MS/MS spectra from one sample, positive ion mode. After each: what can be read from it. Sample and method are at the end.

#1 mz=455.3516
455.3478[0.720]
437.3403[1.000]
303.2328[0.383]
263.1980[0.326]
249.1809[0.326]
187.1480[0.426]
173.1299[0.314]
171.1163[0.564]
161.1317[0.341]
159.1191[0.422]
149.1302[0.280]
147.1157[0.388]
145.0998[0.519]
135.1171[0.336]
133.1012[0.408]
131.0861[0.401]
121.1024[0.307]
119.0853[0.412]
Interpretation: Main product ions: 437.3403 C30H45O2+, 171.1163 C13H15+, 145.0998 C11H13+. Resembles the [M+H-2H2O]+ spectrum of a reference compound (CC(CCC(=O)O)C1CCC2C3C(O)C(C)C4CC(O)CCC4(C)C3CC(O)C12C, m/z 387.2894); the precursor differs by +C5H8. Ion formula C30H47O3+. The formula is firmer than the structure. Retention time: 490 s.

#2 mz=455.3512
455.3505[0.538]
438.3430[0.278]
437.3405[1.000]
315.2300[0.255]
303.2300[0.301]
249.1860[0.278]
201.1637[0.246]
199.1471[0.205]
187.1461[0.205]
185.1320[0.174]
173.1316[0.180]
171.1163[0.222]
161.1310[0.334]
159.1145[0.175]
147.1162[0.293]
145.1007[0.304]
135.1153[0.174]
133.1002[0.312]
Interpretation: Assigned ions: 437.3405 C30H45O2+, 315.2300 C21H31O2+, 161.1310 C12H17+, 147.1162 C11H15+, 145.1007 C11H13+, 133.1002 C10H13+. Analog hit: a known compound | CC(CCC(=O)O)C1CCC2C3C(O)C(C)C4CC(O)CCC4(C)C3CC(O)C12C | [M+H-2H2O]+ | delta +68.0626 | +C5H8. That gives C30H47O3+. The scaffold is a hypothesis. Retention time: 491 s.

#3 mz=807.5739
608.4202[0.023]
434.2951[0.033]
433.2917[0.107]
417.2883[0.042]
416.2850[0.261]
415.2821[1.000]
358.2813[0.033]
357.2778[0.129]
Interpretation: Composition C48H80NaO8+; not identified further. Retention time: 498 s.

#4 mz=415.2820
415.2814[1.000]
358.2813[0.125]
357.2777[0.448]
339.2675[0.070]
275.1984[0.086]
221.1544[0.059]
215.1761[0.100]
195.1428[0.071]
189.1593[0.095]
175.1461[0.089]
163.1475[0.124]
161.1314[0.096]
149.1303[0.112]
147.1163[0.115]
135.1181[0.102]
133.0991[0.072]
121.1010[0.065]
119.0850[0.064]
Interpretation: Main product ions: 163.1475 C12H19+, 147.1163 C11H15+. Composition C24H40NaO4+; not identified further. Likely class: Steroids and steroid derivatives. Retention time: 499 s.

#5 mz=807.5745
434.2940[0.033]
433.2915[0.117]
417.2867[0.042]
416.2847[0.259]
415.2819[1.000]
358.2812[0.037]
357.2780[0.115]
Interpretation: Composition C48H80NaO8+; not identified further. Retention time: 500 s.

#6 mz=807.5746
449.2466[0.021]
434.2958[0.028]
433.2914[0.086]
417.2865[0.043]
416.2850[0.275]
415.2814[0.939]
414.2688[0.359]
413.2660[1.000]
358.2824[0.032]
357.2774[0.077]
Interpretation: Composition C48H80NaO8+; not identified further. Retention time: 504 s.

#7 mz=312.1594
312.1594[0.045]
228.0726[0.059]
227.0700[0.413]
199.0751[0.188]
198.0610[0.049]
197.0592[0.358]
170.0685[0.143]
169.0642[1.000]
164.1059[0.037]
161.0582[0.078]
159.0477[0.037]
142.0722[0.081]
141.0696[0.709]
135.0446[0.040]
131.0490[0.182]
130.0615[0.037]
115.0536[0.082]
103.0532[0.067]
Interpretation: Fragment formulas: 227.0700 C14H11O3+, 169.0642 C12H9O+, 141.0696 C11H9+. Composition C19H22NO3+; not identified further. Retention time: 507 s.

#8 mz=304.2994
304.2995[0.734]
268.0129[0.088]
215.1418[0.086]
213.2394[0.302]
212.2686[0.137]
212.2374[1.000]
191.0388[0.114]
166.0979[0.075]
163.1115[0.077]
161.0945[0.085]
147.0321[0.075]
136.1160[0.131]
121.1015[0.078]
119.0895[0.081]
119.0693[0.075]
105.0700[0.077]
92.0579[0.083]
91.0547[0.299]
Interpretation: Peaks explained: 212.2374 C14H30N+, 121.1015 C9H13+, 91.0547 C7H7+. Composition C21H38N+; not identified further. Retention time: 528 s.

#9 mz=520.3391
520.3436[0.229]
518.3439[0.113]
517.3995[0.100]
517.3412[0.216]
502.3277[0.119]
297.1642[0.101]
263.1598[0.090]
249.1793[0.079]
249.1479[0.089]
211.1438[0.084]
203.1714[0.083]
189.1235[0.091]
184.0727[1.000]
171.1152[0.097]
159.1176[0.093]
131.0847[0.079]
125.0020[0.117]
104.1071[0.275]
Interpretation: Fragments: 184.0727 C5H15NO4P+, 104.1071 C5H14NO+. Lipid: LPC 18:2 (C26H50NO7P, [M+H]+). The chain is known only by its carbons and double bonds. Retention time: 530 s.

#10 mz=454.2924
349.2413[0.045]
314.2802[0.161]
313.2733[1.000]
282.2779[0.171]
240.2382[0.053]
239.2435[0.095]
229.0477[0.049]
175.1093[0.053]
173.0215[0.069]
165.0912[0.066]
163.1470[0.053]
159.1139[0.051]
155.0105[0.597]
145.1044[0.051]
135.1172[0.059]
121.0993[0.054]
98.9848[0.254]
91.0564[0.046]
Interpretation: Fragment formulas: 313.2733 C19H37O3+, 155.0105 C3H8O5P+. Lipid: LPE 16:0 (C21H44NO7P, [M+H]+). Retention time: 544 s.

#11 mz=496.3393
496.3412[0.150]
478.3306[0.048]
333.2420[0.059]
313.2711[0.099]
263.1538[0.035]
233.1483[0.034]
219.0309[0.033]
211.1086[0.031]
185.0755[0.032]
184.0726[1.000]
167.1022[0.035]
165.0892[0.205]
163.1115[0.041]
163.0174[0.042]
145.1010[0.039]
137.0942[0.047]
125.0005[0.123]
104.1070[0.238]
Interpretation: Fragments: 184.0726 C5H15NO4P+, 125.0005 C2H6O4P+, 104.1070 C5H14NO+. Fragments are those of a lysophosphatidylcholine. Mass fits LPC 16:0, C24H50NO7P, as [M+H]+. Retention time: 547 s.

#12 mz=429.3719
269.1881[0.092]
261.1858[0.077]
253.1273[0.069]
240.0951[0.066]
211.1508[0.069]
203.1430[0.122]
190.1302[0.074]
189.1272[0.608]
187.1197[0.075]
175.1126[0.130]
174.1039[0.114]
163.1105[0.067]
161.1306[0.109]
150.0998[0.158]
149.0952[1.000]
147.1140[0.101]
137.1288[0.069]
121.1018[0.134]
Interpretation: Composition C29H49O2+; not identified further. Retention time: 548 s.

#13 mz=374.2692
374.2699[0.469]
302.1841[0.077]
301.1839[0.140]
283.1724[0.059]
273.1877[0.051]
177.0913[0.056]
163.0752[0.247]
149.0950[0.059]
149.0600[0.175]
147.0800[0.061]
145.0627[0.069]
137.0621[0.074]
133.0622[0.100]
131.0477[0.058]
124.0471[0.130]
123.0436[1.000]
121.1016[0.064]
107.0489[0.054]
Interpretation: Composition C23H36NO3+; not identified further. Likely class: Phenols. Retention time: 552 s.

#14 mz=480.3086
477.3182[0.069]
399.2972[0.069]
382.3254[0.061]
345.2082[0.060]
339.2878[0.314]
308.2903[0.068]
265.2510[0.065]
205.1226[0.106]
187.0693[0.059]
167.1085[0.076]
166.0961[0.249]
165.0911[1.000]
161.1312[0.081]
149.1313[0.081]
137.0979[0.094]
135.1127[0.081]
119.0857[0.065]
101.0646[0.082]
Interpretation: Fragments: 339.2878 C21H39O3+, 205.1226 C13H17O2+, 165.0911 C10H13O2+, 161.1312 C12H17+, 149.1313 C11H17+, 119.0857 C9H11+. [M+H]+ of LPE 18:1, C23H46NO7P (rule-based lipid annotation). Double-bond position and branching are not determined. Retention time: 558 s.

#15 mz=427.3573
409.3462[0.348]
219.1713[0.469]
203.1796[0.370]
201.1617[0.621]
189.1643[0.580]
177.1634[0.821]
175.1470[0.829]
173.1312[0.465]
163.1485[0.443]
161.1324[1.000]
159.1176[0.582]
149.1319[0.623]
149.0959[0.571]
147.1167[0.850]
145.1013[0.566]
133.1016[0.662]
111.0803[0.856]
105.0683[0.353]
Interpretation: Fragments: 175.1470 C13H19+, 161.1324 C12H17+, 147.1167 C11H15+, 111.0803 C7H11O+. Composition C29H47O2+; not identified further. Retention time: 565 s.

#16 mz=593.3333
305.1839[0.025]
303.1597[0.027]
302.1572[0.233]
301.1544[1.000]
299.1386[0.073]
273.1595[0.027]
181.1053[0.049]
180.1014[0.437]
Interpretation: Main product ions: 301.1544 C17H21N2O3+, 299.1386 C17H19N2O3+, 180.1014 C10H14NO2+. Composition C33H45N4O6+; not identified further. Retention time: 569 s.

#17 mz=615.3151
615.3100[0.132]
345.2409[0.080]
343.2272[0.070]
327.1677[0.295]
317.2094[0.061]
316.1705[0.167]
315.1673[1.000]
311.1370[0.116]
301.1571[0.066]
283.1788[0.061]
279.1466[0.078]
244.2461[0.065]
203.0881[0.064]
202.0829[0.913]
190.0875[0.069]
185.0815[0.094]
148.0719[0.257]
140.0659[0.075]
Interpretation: Likely formula C33H44N4O6 ([M+Na]+, ion C33H44N4NaO6+). Retention time: 570 s.
Ranked candidates for C33H44N4O6 [M+Na]+: 0.14 C=CC1=C(C)C(Cc2[nH]c(CC3=C(CCC(=O)O)C(C)C(=CC4NC(=O)C(C)C4CC)N3)c(CCC(=O)O)c2C)NC1=O | 0.86 other

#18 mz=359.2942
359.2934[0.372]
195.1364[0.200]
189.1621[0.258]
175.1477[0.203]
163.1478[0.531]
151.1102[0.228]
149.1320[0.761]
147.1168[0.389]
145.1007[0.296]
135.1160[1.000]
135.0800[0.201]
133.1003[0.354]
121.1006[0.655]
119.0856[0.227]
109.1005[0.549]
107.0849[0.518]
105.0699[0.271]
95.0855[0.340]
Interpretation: Fragments: 163.1478 C12H19+, 149.1320 C11H17+, 135.1160 C10H15+, 121.1006 C9H13+, 109.1005 C8H13+, 107.0849 C8H11+. [M+H-H2O]+ of Lithocholic acid (C24H40O3); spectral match. CC(CCC(=O)O)C1CCC2C3CCC4CC(O)CCC4(C)C3CCC12C. Retention time: 582 s.

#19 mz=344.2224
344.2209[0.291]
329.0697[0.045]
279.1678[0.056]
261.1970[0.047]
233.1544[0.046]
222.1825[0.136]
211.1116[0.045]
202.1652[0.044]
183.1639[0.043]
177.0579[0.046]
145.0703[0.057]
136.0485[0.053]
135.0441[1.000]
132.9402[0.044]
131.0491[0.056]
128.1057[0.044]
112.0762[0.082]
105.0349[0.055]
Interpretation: Fragment formulas: 233.1544 C15H21O2+, 211.1116 C15H15O+, 135.0441 C8H7O2+, 131.0491 C9H7O+, 128.1057 C7H14NO+, 112.0762 C6H10NO+. Composition C21H30NO3+; not identified further. Retention time: 587 s.

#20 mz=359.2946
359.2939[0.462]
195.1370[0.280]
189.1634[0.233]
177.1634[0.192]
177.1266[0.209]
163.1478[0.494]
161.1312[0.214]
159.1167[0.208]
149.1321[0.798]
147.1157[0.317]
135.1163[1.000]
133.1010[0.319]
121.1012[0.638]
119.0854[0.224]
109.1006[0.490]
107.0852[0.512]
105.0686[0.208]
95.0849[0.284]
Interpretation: Fragments: 149.1321 C11H17+, 135.1163 C10H15+, 121.1012 C9H13+. Composition C24H39O2+; not identified further. Retention time: 593 s.

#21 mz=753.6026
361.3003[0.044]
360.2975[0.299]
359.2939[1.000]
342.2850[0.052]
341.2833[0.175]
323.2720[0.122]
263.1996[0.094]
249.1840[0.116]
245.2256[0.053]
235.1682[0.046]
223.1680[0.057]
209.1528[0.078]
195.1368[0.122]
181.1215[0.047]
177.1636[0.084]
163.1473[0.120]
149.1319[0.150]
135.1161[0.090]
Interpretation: Fragments: 359.2939 C24H39O2+, 341.2833 C24H37O+, 323.2720 C24H35+, 195.1368 C12H19O2+, 163.1473 C12H19+, 149.1319 C11H17+. Composition C48H81O6+; not identified further. Retention time: 594 s.

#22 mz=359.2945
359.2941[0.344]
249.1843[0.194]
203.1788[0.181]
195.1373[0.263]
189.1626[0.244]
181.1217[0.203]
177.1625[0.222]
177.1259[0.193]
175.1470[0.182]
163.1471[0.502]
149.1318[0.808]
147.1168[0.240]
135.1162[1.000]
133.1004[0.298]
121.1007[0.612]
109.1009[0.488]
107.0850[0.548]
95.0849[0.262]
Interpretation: Fragment formulas: 149.1318 C11H17+, 135.1162 C10H15+, 121.1007 C9H13+, 107.0850 C8H11+. Composition C24H39O2+; not identified further. Likely class: Steroids and steroid derivatives. Retention time: 595 s.

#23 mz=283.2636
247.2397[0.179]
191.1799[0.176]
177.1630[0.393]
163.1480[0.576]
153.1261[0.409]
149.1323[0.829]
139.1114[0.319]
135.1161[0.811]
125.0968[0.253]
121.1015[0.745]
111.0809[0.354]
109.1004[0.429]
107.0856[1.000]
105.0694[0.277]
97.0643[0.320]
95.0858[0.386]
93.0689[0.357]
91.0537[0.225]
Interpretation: Main product ions: 149.1323 C11H17+, 107.0856 C8H11+. Likely formula C18H34O2 ([M+H]+, ion C18H35O2+). Retention time: 616 s.

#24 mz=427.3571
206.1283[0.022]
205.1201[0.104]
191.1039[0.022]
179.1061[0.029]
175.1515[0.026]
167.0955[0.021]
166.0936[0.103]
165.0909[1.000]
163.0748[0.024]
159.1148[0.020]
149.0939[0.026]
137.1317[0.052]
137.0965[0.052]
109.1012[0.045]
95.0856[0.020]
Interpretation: Fragments: 165.0909 C10H13O2+, 137.1317 C10H17+, 137.0965 C9H13O+. Composition C29H47O2+; not identified further. Retention time: 632 s.
Ranked candidates for C29H46O2 [M+H]+: 0.46 CC(C)=CCCC(C)=CCCC(C)CCCC1(C)CCc2c(C)c(O)c(C)c(C)c2O1 | 0.06 CC(C)=CCCC(C)=CCCC(C)=CCCC(C)CCc1c(C)c(O)c(C)c(C)c1O | 0.48 other

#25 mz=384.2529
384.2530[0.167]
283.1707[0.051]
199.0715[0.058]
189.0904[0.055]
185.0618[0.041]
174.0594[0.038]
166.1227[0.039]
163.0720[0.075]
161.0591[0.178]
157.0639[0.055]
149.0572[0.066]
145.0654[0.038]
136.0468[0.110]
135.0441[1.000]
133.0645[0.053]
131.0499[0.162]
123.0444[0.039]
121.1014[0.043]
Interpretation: Peaks explained: 161.0591 C10H9O2+, 135.0441 C8H7O2+. [M+H]+ of C24H33NO3. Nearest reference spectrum guineensine, C(C=CC(=O)NCC(C)C)=CCCCCCCC=Cc1ccc2c(c1)OCO2; the fit is partial, so an isomer is as likely. Branching and double-bond position are not determined by this spectrum. Retention time: 654 s.

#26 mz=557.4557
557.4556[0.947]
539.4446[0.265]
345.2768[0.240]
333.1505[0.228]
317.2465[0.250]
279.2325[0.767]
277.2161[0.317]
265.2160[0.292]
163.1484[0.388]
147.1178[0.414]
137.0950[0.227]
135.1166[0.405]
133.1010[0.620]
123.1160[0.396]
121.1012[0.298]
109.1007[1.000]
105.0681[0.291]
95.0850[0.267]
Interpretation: Main product ions: 279.2325 C18H31O2+, 109.1007 C8H13+. Composition C36H61O4+; not identified further. Retention time: 672 s.

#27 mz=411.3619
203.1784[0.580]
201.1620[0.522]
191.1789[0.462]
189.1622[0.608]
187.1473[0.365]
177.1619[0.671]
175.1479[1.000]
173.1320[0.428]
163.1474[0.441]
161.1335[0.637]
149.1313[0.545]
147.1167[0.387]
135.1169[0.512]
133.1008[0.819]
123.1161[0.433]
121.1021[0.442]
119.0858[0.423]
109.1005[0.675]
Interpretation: Main product ions: 175.1479 C13H19+, 133.1008 C10H13+, 109.1005 C8H13+. Likely formula C29H46O ([M+H]+, ion C29H47O+). Retention time: 707 s.
Ranked candidates for C29H46O [M+H]+: 0.29 CC1(C)CCC2CCC3(C)C(=CCC4C5(C)CCC(=O)C(C)(C)C5CCC43C)C2C1 | 0.03 CC1CCC2(C)CCC3(C)C(=CCC4C5(C)CCC(=O)C(C)C5CCC43C)C2C1C | 0.68 other

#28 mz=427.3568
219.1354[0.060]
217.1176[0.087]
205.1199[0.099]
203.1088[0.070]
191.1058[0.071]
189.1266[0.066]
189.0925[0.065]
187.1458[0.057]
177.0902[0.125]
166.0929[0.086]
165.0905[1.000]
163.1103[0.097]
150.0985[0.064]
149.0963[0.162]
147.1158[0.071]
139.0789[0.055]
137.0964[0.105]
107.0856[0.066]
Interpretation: Fragments: 165.0905 C10H13O2+, 149.0963 C10H13O+. Composition C29H47O2+; not identified further. Retention time: 725 s.
Ranked candidates for C29H46O2 [M+H]+: 0.48 CC(C)=CCCC(C)=CCCC(C)CCCC1(C)CCc2c(C)c(O)c(C)c(C)c2O1 | 0.52 other

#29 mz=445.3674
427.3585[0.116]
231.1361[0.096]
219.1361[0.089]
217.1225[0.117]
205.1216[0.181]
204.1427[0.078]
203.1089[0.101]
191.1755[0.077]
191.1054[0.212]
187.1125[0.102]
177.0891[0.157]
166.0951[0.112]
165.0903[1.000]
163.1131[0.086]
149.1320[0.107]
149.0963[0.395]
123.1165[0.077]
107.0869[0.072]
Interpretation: Fragment formulas: 191.1054 C12H15O2+, 165.0903 C10H13O2+, 149.0963 C10H13O+. Composition C29H49O3+; not identified further. Retention time: 725 s.

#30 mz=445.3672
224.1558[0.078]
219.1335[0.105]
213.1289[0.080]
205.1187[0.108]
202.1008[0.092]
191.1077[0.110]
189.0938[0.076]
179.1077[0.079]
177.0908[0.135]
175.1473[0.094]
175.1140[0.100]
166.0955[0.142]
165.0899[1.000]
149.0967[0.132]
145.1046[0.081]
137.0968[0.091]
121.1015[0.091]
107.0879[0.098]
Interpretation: Assigned ions: 177.0908 C11H13O2+, 165.0899 C10H13O2+, 149.0967 C10H13O+. Composition C29H49O3+; not identified further. Retention time: 738 s.

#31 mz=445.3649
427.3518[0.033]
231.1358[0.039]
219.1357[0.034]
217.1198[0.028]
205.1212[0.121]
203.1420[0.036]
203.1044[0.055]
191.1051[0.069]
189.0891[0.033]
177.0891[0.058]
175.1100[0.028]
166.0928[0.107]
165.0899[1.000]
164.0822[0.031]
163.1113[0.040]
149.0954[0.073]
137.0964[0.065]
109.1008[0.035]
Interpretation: Main product ions: 205.1212 C13H17O2+, 165.0899 C10H13O2+. Composition C29H49O3+; not identified further. Likely class: Prenol lipids. Retention time: 789 s.
Ranked candidates for C29H48O3 [M+H]+: 0.07 Cc1c(C)c2c(c(C)c1O)CC(=O)C(C)(CCCC(C)CCCC(C)CCCC(C)C)O2 | 0.05 Cc1c(C)c2c(c(C)c1O)CCC(C)(CCCC(C)CCCC(C)CCCC(C)C=O)O2 (in silico) | 0.88 other

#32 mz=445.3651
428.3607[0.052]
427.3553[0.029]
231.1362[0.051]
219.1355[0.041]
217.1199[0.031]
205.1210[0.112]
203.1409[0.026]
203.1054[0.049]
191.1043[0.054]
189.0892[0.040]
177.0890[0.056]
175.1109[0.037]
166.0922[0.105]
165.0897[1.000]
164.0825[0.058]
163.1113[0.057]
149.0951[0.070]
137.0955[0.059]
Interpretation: Main product ions: 205.1210 C13H17O2+, 165.0897 C10H13O2+, 149.0951 C10H13O+. Composition C29H49O3+; not identified further. Retention time: 790 s.
Ranked candidates for C29H48O3 [M+H]+: 0.07 Cc1c(C)c2c(c(C)c1O)CC(=O)C(C)(CCCC(C)CCCC(C)CCCC(C)C)O2 | 0.05 Cc1c(C)c2c(c(C)c1O)CCC(C)(CCCC(C)CCCC(C)CCCC(C)C=O)O2 (in silico) | 0.88 other

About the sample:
Organisms in the study include: Homo sapiens, Rattus norvegicus
MS platform: maXis
Preparation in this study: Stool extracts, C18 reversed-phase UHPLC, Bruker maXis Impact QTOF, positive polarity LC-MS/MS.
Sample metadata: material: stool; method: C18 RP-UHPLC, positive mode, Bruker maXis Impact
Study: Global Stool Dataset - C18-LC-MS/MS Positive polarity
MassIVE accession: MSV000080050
